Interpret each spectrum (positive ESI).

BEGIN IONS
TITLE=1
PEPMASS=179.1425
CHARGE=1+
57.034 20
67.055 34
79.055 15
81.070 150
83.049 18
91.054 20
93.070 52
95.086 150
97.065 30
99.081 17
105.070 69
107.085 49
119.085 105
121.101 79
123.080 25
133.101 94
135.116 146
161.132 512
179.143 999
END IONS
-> The ion is C12H19O+. Confidence 1.00. RT = 10.7 min.
Fragment ions: m/z 179.143 precursor; m/z 161.132 C12H17+; m/z 135.116 C10H15+; m/z 133.101 C10H13+; m/z 123.080 C8H11O+; m/z 121.101 C9H13+; m/z 119.085 C9H11+; m/z 107.085 C8H11+; m/z 105.070 C8H9+; m/z 97.065 C6H9O+; m/z 95.086 C7H11+; m/z 93.070 C7H9+; m/z 81.070 C6H9+; m/z 67.055 C5H7+

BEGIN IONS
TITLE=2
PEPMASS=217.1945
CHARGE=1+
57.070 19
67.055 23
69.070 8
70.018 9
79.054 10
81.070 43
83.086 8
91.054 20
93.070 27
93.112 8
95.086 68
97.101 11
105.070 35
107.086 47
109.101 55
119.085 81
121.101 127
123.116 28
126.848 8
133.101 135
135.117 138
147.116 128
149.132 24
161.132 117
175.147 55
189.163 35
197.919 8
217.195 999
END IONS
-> The ion is C16H25+. Confidence 1.00. RT = 10.7 min.
Fragment ions: m/z 217.195 precursor; m/z 189.163 C14H21+; m/z 175.147 C13H19+; m/z 161.132 C12H17+; m/z 149.132 C11H17+; m/z 147.116 C11H15+; m/z 135.117 C10H15+; m/z 133.101 C10H13+; m/z 123.116 C9H15+; m/z 121.101 C9H13+; m/z 119.085 C9H11+; m/z 109.101 C8H13+; m/z 107.086 C8H11+; m/z 105.070 C8H9+; m/z 97.101 C7H13+; m/z 95.086 C7H11+; m/z 93.070 C7H9+; m/z 91.054 C7H7+; m/z 83.086 C6H11+; m/z 81.070 C6H9+; m/z 79.054 C6H7+; m/z 69.070 C5H9+; m/z 67.055 C5H7+; m/z 57.070 C4H9+

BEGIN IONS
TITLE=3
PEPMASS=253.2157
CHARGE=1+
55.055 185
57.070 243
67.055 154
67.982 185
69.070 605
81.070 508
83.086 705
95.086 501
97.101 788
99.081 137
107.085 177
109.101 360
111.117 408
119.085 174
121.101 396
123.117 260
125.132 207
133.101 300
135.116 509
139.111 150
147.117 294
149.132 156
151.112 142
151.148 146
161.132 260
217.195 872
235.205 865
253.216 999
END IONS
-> The ion is C16H29O2+. Likely class: Fatty Acyls. Confidence 1.00. RT = 10.8 min.
Fragment ions: m/z 253.216 precursor; m/z 235.205 C16H27O+; m/z 217.195 C16H25+; m/z 151.148 C11H19+; m/z 151.112 C10H15O+; m/z 149.132 C11H17+; m/z 139.111 C9H15O+; m/z 135.116 C10H15+; m/z 133.101 C10H13+; m/z 125.132 C9H17+; m/z 123.117 C9H15+; m/z 121.101 C9H13+; m/z 119.085 C9H11+; m/z 111.117 C8H15+; m/z 109.101 C8H13+; m/z 107.085 C8H11+; m/z 99.081 C6H11O+; m/z 97.101 C7H13+; m/z 95.086 C7H11+; m/z 83.086 C6H11+; m/z 81.070 C6H9+; m/z 69.070 C5H9+; m/z 67.055 C5H7+; m/z 57.070 C4H9+; m/z 55.055 C4H7+

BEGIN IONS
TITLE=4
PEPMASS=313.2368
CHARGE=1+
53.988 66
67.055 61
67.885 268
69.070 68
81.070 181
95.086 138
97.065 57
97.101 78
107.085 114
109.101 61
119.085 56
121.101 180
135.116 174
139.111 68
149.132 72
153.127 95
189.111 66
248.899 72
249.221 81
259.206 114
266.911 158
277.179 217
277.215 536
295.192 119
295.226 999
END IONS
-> The ion is C18H33O4+. Confidence 1.00. RT = 10.9 min.
Fragment ions: m/z 295.226 C18H31O3+; m/z 277.215 C18H29O2+; m/z 259.206 C18H27O+; m/z 249.221 C17H29O+; m/z 153.127 C10H17O+; m/z 149.132 C11H17+; m/z 139.111 C9H15O+; m/z 135.116 C10H15+; m/z 121.101 C9H13+; m/z 119.085 C9H11+; m/z 109.101 C8H13+; m/z 107.085 C8H11+; m/z 97.101 C7H13+; m/z 97.065 C6H9O+; m/z 95.086 C7H11+; m/z 81.070 C6H9+; m/z 69.070 C5H9+; m/z 67.055 C5H7+

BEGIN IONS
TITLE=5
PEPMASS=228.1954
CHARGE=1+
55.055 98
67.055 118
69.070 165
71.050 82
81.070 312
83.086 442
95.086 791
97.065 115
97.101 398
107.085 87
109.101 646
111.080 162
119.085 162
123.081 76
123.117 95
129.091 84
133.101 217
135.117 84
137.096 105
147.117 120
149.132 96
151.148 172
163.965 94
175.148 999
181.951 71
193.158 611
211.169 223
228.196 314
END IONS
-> The ion is C13H26NO2+. Confidence 1.00. RT = 11.3 min.
Fragment ions: m/z 228.196 precursor; m/z 211.169 C13H23O2+; m/z 193.158 C13H21O+; m/z 175.148 C13H19+; m/z 151.148 C11H19+; m/z 149.132 C11H17+; m/z 147.117 C11H15+; m/z 135.117 C10H15+; m/z 133.101 C10H13+; m/z 129.091 C7H13O2+; m/z 123.117 C9H15+; m/z 123.081 C8H11O+; m/z 119.085 C9H11+; m/z 111.080 C7H11O+; m/z 109.101 C8H13+; m/z 107.085 C8H11+; m/z 97.101 C7H13+; m/z 97.065 C6H9O+; m/z 95.086 C7H11+; m/z 83.086 C6H11+; m/z 81.070 C6H9+; m/z 71.050 C4H7O+; m/z 69.070 C5H9+; m/z 67.055 C5H7+; m/z 55.055 C4H7+

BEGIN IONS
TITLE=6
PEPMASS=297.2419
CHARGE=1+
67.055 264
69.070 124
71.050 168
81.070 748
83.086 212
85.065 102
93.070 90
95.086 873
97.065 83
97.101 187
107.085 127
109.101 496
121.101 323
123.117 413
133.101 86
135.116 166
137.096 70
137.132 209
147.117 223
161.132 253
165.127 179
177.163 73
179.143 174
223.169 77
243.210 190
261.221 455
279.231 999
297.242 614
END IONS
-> The ion is C18H33O3+. Confidence 1.00. RT = 11.4 min.
Fragment ions: m/z 297.242 precursor; m/z 279.231 C18H31O2+; m/z 261.221 C18H29O+; m/z 243.210 C18H27+; m/z 223.169 C14H23O2+; m/z 179.143 C12H19O+; m/z 177.163 C13H21+; m/z 165.127 C11H17O+; m/z 161.132 C12H17+; m/z 147.117 C11H15+; m/z 137.132 C10H17+; m/z 137.096 C9H13O+; m/z 135.116 C10H15+; m/z 133.101 C10H13+; m/z 123.117 C9H15+; m/z 121.101 C9H13+; m/z 109.101 C8H13+; m/z 107.085 C8H11+; m/z 97.101 C7H13+; m/z 97.065 C6H9O+; m/z 95.086 C7H11+; m/z 93.070 C7H9+; m/z 85.065 C5H9O+; m/z 83.086 C6H11+; m/z 81.070 C6H9+; m/z 71.050 C4H7O+; m/z 69.070 C5H9+; m/z 67.055 C5H7+

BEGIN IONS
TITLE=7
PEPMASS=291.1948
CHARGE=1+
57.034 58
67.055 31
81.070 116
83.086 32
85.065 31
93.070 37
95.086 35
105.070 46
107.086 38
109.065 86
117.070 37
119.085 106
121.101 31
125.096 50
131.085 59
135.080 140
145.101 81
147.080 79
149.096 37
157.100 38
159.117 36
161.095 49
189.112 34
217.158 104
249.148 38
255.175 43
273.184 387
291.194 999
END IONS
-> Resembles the [M+H-2H2O]+ spectrum of FA 18:2;O3 (m/z 293.2111); the precursor differs by -H2. Ion formula C18H27O3+. The formula is firmer than the structure. RT = 11.5 min.
Fragment ions: m/z 291.194 precursor; m/z 273.184 C18H25O2+; m/z 255.175 C18H23O+; m/z 161.095 C11H13O+; m/z 159.117 C12H15+; m/z 157.100 C12H13+; m/z 149.096 C10H13O+; m/z 147.080 C10H11O+; m/z 145.101 C11H13+; m/z 135.080 C9H11O+; m/z 131.085 C10H11+; m/z 125.096 C8H13O+; m/z 121.101 C9H13+; m/z 119.085 C9H11+; m/z 117.070 C9H9+; m/z 109.065 C7H9O+; m/z 107.086 C8H11+; m/z 105.070 C8H9+; m/z 95.086 C7H11+; m/z 93.070 C7H9+; m/z 83.086 C6H11+; m/z 81.070 C6H9+; m/z 67.055 C5H7+

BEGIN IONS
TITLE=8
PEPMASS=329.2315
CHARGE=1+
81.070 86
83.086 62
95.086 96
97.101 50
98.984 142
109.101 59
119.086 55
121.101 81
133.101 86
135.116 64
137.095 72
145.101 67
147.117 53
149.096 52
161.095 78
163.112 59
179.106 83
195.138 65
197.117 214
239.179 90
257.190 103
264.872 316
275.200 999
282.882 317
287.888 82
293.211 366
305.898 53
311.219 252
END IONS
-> The ion is C18H33O5+. Confidence 1.00. RT = 11.6 min.
Fragment ions: m/z 293.211 C18H29O3+; m/z 275.200 C18H27O2+; m/z 257.190 C18H25O+; m/z 239.179 C18H23+; m/z 197.117 C11H17O3+; m/z 195.138 C12H19O2+; m/z 179.106 C11H15O2+; m/z 163.112 C11H15O+; m/z 161.095 C11H13O+; m/z 149.096 C10H13O+; m/z 147.117 C11H15+; m/z 145.101 C11H13+; m/z 137.095 C9H13O+; m/z 135.116 C10H15+; m/z 133.101 C10H13+; m/z 121.101 C9H13+; m/z 119.086 C9H11+; m/z 109.101 C8H13+; m/z 97.101 C7H13+; m/z 95.086 C7H11+; m/z 83.086 C6H11+; m/z 81.070 C6H9+

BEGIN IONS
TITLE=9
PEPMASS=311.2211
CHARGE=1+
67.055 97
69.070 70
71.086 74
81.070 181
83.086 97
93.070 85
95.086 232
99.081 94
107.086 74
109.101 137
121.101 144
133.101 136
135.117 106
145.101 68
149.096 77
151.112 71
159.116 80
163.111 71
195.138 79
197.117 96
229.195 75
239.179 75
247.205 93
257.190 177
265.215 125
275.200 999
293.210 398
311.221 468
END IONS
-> The ion is C18H31O4+. Confidence 1.00. RT = 11.6 min.
Fragment ions: m/z 311.221 precursor; m/z 293.210 C18H29O3+; m/z 275.200 C18H27O2+; m/z 265.215 C17H29O2+; m/z 257.190 C18H25O+; m/z 247.205 C17H27O+; m/z 239.179 C18H23+; m/z 229.195 C17H25+; m/z 197.117 C11H17O3+; m/z 195.138 C12H19O2+; m/z 163.111 C11H15O+; m/z 159.116 C12H15+; m/z 151.112 C10H15O+; m/z 149.096 C10H13O+; m/z 145.101 C11H13+; m/z 135.117 C10H15+; m/z 133.101 C10H13+; m/z 121.101 C9H13+; m/z 109.101 C8H13+; m/z 107.086 C8H11+; m/z 99.081 C6H11O+; m/z 95.086 C7H11+; m/z 93.070 C7H9+; m/z 83.086 C6H11+; m/z 81.070 C6H9+; m/z 71.086 C5H11+; m/z 69.070 C5H9+; m/z 67.055 C5H7+

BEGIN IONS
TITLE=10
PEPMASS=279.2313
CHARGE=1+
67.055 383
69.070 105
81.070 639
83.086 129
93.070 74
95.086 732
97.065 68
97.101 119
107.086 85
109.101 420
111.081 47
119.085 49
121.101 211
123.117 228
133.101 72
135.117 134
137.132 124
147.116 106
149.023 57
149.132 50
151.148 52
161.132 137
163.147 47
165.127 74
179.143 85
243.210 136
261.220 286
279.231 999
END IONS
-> The ion is C18H31O2+. Confidence 1.00. RT = 11.6 min.
Fragment ions: m/z 279.231 precursor; m/z 261.220 C18H29O+; m/z 243.210 C18H27+; m/z 179.143 C12H19O+; m/z 165.127 C11H17O+; m/z 163.147 C12H19+; m/z 161.132 C12H17+; m/z 151.148 C11H19+; m/z 149.132 C11H17+; m/z 147.116 C11H15+; m/z 137.132 C10H17+; m/z 135.117 C10H15+; m/z 133.101 C10H13+; m/z 123.117 C9H15+; m/z 121.101 C9H13+; m/z 119.085 C9H11+; m/z 111.081 C7H11O+; m/z 109.101 C8H13+; m/z 107.086 C8H11+; m/z 97.101 C7H13+; m/z 97.065 C6H9O+; m/z 95.086 C7H11+; m/z 93.070 C7H9+; m/z 83.086 C6H11+; m/z 81.070 C6H9+; m/z 69.070 C5H9+; m/z 67.055 C5H7+

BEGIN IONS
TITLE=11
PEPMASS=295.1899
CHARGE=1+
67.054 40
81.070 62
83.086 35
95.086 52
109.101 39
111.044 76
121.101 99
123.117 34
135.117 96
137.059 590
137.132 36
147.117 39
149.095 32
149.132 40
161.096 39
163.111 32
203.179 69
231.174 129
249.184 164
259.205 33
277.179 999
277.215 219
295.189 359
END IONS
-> Ion C17H27O4+, likely [M+H]+ of C17H26O4; structure open. Confidence 0.82. RT = 11.9 min.
Fragment ions: m/z 295.189 precursor; m/z 277.179 C17H25O3+; m/z 249.184 C16H25O2+; m/z 231.174 C16H23O+; m/z 203.179 C15H23+; m/z 137.059 C8H9O2+; m/z 135.117 C10H15+; m/z 121.101 C9H13+; m/z 111.044 C6H7O2+; m/z 95.086 C7H11+; m/z 81.070 C6H9+; m/z 67.054 C5H7+

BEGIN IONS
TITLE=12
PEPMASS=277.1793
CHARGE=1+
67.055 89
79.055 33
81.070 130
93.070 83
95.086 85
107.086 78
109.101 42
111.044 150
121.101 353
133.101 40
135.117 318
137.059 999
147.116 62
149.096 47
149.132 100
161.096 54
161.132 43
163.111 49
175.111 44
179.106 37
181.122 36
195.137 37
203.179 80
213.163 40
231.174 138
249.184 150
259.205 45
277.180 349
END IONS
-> The ion is C17H25O3+. Confidence 1.00. RT = 11.9 min.
Fragment ions: m/z 277.180 precursor; m/z 249.184 C16H25O2+; m/z 231.174 C16H23O+; m/z 203.179 C15H23+; m/z 175.111 C12H15O+; m/z 163.111 C11H15O+; m/z 161.132 C12H17+; m/z 161.096 C11H13O+; m/z 149.132 C11H17+; m/z 149.096 C10H13O+; m/z 147.116 C11H15+; m/z 137.059 C8H9O2+; m/z 135.117 C10H15+; m/z 133.101 C10H13+; m/z 121.101 C9H13+; m/z 111.044 C6H7O2+; m/z 109.101 C8H13+; m/z 107.086 C8H11+; m/z 95.086 C7H11+; m/z 93.070 C7H9+; m/z 81.070 C6H9+; m/z 67.055 C5H7+

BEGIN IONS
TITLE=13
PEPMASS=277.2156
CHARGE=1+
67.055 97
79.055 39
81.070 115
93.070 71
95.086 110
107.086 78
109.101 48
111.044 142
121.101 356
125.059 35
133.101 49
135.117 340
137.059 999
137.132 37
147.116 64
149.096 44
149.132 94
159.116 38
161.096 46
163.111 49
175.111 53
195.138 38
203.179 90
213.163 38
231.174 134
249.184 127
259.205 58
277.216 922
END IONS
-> The ion is C18H29O2+. Confidence 1.00. RT = 11.9 min.
Fragment ions: m/z 277.216 precursor; m/z 259.205 C18H27O+; m/z 249.184 C16H25O2+; m/z 231.174 C16H23O+; m/z 203.179 C15H23+; m/z 175.111 C12H15O+; m/z 163.111 C11H15O+; m/z 161.096 C11H13O+; m/z 149.132 C11H17+; m/z 149.096 C10H13O+; m/z 147.116 C11H15+; m/z 137.059 C8H9O2+; m/z 135.117 C10H15+; m/z 133.101 C10H13+; m/z 121.101 C9H13+; m/z 111.044 C6H7O2+; m/z 109.101 C8H13+; m/z 107.086 C8H11+; m/z 95.086 C7H11+; m/z 93.070 C7H9+; m/z 81.070 C6H9+; m/z 67.055 C5H7+

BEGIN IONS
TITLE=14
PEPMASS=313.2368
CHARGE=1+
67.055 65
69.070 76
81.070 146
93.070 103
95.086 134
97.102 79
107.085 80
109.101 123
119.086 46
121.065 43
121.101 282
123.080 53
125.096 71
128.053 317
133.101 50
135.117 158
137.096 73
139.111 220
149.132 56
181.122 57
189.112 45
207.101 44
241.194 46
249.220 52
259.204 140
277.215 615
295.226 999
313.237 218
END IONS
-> The ion is C18H33O4+. Confidence 1.00. RT = 12.0 min.
Fragment ions: m/z 313.237 precursor; m/z 295.226 C18H31O3+; m/z 277.215 C18H29O2+; m/z 259.204 C18H27O+; m/z 249.220 C17H29O+; m/z 241.194 C18H25+; m/z 189.112 C9H17O4+; m/z 181.122 C11H17O2+; m/z 149.132 C11H17+; m/z 139.111 C9H15O+; m/z 137.096 C9H13O+; m/z 135.117 C10H15+; m/z 133.101 C10H13+; m/z 125.096 C8H13O+; m/z 123.080 C8H11O+; m/z 121.101 C9H13+; m/z 121.065 C8H9O+; m/z 119.086 C9H11+; m/z 109.101 C8H13+; m/z 107.085 C8H11+; m/z 97.102 C7H13+; m/z 95.086 C7H11+; m/z 93.070 C7H9+; m/z 81.070 C6H9+; m/z 69.070 C5H9+; m/z 67.055 C5H7+

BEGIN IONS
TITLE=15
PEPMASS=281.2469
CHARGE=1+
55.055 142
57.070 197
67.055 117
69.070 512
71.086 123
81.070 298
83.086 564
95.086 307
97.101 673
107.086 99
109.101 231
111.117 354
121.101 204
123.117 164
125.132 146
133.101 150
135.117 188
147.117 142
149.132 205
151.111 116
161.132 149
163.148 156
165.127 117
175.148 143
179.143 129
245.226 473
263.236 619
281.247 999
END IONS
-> The ion is C18H33O2+. Likely class: Fatty Acyls. Confidence 1.00. RT = 12.2 min.
Fragment ions: m/z 281.247 precursor; m/z 263.236 C18H31O+; m/z 245.226 C18H29+; m/z 179.143 C12H19O+; m/z 165.127 C11H17O+; m/z 163.148 C12H19+; m/z 151.111 C10H15O+; m/z 149.132 C11H17+; m/z 147.117 C11H15+; m/z 135.117 C10H15+; m/z 133.101 C10H13+; m/z 125.132 C9H17+; m/z 123.117 C9H15+; m/z 121.101 C9H13+; m/z 111.117 C8H15+; m/z 109.101 C8H13+; m/z 107.086 C8H11+; m/z 97.101 C7H13+; m/z 95.086 C7H11+; m/z 83.086 C6H11+; m/z 81.070 C6H9+; m/z 71.086 C5H11+; m/z 69.070 C5H9+; m/z 67.055 C5H7+; m/z 57.070 C4H9+; m/z 55.055 C4H7+

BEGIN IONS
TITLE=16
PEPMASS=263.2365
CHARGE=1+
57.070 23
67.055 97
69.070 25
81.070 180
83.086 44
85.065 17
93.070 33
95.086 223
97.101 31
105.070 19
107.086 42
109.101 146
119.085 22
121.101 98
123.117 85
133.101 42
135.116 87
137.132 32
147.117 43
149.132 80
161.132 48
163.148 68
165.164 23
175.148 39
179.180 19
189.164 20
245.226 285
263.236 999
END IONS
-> The ion is C18H31O+. Confidence 1.00. Possibly an in-source product of scan 15. RT = 12.2 min.
Fragment ions: m/z 263.236 precursor; m/z 245.226 C18H29+; m/z 189.164 C14H21+; m/z 179.180 C13H23+; m/z 175.148 C13H19+; m/z 165.164 C12H21+; m/z 163.148 C12H19+; m/z 161.132 C12H17+; m/z 149.132 C11H17+; m/z 147.117 C11H15+; m/z 137.132 C10H17+; m/z 135.116 C10H15+; m/z 133.101 C10H13+; m/z 123.117 C9H15+; m/z 121.101 C9H13+; m/z 119.085 C9H11+; m/z 109.101 C8H13+; m/z 107.086 C8H11+; m/z 105.070 C8H9+; m/z 97.101 C7H13+; m/z 95.086 C7H11+; m/z 93.070 C7H9+; m/z 85.065 C5H9O+; m/z 83.086 C6H11+; m/z 81.070 C6H9+; m/z 69.070 C5H9+; m/z 67.055 C5H7+; m/z 57.070 C4H9+

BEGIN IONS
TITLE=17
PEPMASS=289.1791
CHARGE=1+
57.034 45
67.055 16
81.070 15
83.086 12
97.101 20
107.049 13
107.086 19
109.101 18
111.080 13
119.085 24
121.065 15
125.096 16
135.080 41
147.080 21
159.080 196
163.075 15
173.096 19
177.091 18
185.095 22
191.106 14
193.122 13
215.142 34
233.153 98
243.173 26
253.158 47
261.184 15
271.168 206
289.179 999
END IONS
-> The ion is C18H25O3+. Confidence 1.00. RT = 12.2 min.
Fragment ions: m/z 289.179 precursor; m/z 271.168 C18H23O2+; m/z 261.184 C17H25O2+; m/z 253.158 C18H21O+; m/z 243.173 C17H23O+; m/z 233.153 C15H21O2+; m/z 215.142 C15H19O+; m/z 193.122 C12H17O2+; m/z 191.106 C12H15O2+; m/z 185.095 C13H13O+; m/z 177.091 C11H13O2+; m/z 173.096 C12H13O+; m/z 163.075 C10H11O2+; m/z 159.080 C11H11O+; m/z 147.080 C10H11O+; m/z 135.080 C9H11O+; m/z 125.096 C8H13O+; m/z 121.065 C8H9O+; m/z 119.085 C9H11+; m/z 111.080 C7H11O+; m/z 109.101 C8H13+; m/z 107.086 C8H11+; m/z 107.049 C7H7O+; m/z 97.101 C7H13+; m/z 83.086 C6H11+; m/z 81.070 C6H9+; m/z 67.055 C5H7+; m/z 57.034 C3H5O+

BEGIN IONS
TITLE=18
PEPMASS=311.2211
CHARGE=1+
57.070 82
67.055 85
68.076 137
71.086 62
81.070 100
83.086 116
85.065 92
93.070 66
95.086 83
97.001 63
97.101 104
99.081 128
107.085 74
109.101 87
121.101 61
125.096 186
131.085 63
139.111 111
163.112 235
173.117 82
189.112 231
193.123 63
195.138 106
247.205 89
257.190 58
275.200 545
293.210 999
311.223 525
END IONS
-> The ion is C18H31O4+. Confidence 0.99. RT = 12.4 min.
Fragment ions: m/z 311.223 precursor; m/z 293.210 C18H29O3+; m/z 275.200 C18H27O2+; m/z 257.190 C18H25O+; m/z 247.205 C17H27O+; m/z 195.138 C12H19O2+; m/z 193.123 C12H17O2+; m/z 189.112 C9H17O4+; m/z 173.117 C9H17O3+; m/z 163.112 C11H15O+; m/z 139.111 C9H15O+; m/z 131.085 C10H11+; m/z 125.096 C8H13O+; m/z 121.101 C9H13+; m/z 109.101 C8H13+; m/z 107.085 C8H11+; m/z 99.081 C6H11O+; m/z 97.101 C7H13+; m/z 95.086 C7H11+; m/z 93.070 C7H9+; m/z 85.065 C5H9O+; m/z 83.086 C6H11+; m/z 81.070 C6H9+; m/z 71.086 C5H11+; m/z 67.055 C5H7+; m/z 57.070 C4H9+

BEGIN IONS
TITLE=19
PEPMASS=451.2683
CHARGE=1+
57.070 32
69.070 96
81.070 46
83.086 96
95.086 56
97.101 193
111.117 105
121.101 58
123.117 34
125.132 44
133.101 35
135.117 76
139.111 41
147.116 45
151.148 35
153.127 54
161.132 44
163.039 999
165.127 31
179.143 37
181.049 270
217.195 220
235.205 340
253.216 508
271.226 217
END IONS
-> Ion C25H39O7+, likely [M+H]+ of C25H38O7; structure open. Confidence 0.99. RT = 12.5 min.
Fragment ions: m/z 271.226 C16H31O3+; m/z 253.216 C16H29O2+; m/z 235.205 C16H27O+; m/z 217.195 C16H25+; m/z 181.049 C9H9O4+; m/z 163.039 C9H7O3+; m/z 161.132 C12H17+; m/z 153.127 C10H17O+; m/z 147.116 C11H15+; m/z 139.111 C9H15O+; m/z 135.117 C10H15+; m/z 125.132 C9H17+; m/z 121.101 C9H13+; m/z 111.117 C8H15+; m/z 97.101 C7H13+; m/z 95.086 C7H11+; m/z 83.086 C6H11+; m/z 81.070 C6H9+; m/z 69.070 C5H9+
Possible structures for C25H38O7 [M+H]+ (probability): O=C(O)CCCCCCCCC(CCCCCCO)OC(=O)C=Cc1ccc(O)c(O)c1 (in silico), p=0.11; something else, p=0.89

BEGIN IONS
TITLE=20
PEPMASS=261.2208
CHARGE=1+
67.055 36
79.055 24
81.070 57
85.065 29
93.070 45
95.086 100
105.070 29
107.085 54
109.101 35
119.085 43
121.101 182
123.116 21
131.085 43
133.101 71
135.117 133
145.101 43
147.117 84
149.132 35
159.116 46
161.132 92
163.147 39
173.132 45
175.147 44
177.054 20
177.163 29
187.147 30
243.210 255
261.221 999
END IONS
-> The ion is C18H29O+. Confidence 1.00. RT = 12.5 min.
Fragment ions: m/z 261.221 precursor; m/z 243.210 C18H27+; m/z 187.147 C14H19+; m/z 177.163 C13H21+; m/z 175.147 C13H19+; m/z 173.132 C13H17+; m/z 163.147 C12H19+; m/z 161.132 C12H17+; m/z 159.116 C12H15+; m/z 149.132 C11H17+; m/z 147.117 C11H15+; m/z 145.101 C11H13+; m/z 135.117 C10H15+; m/z 133.101 C10H13+; m/z 131.085 C10H11+; m/z 123.116 C9H15+; m/z 121.101 C9H13+; m/z 119.085 C9H11+; m/z 109.101 C8H13+; m/z 107.085 C8H11+; m/z 105.070 C8H9+; m/z 95.086 C7H11+; m/z 93.070 C7H9+; m/z 85.065 C5H9O+; m/z 81.070 C6H9+; m/z 79.055 C6H7+; m/z 67.055 C5H7+

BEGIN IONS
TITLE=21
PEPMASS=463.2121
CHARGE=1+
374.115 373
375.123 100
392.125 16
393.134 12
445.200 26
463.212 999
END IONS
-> Not annotated. RT = 12.6 min

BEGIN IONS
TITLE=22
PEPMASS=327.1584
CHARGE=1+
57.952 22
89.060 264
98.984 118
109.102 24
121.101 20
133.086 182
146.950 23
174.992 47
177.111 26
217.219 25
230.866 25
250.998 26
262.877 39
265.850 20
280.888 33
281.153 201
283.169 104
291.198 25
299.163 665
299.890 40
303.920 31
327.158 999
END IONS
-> The ion is C20H23O4+. Confidence 1.00. RT = 12.6 min.
Fragment ions: m/z 327.158 precursor; m/z 299.163 C19H23O3+; m/z 283.169 C19H23O2+; m/z 281.153 C19H21O2+
Possible structures for C20H22O4 [M+H]+ (probability): triptonolide, CC(C)c1ccc2c(c1O)C(=O)CC1C3=C(CCC21C)C(=O)OC3, p=0.07; CC(C)c1cc2c(cc1O)C1(C)CCCC3(C)C(=O)OC(=C31)C2=O, p=0.05; CC(C)C1=CC2=CC3OC(=O)C4(C)CCC=C(C2=C(O)C1=O)C34C, p=0.04; something else, p=0.84

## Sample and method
Species: Solanum caavurana
Mass spectrometer: Q Exactive Plus
Preparation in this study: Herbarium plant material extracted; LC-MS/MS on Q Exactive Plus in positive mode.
Material: herbarium plant specimen
Method: positive mode, Q Exactive Plus
Title: RFA Herbarium Solanum samples 2018
Tags: Solanum, Herbarium
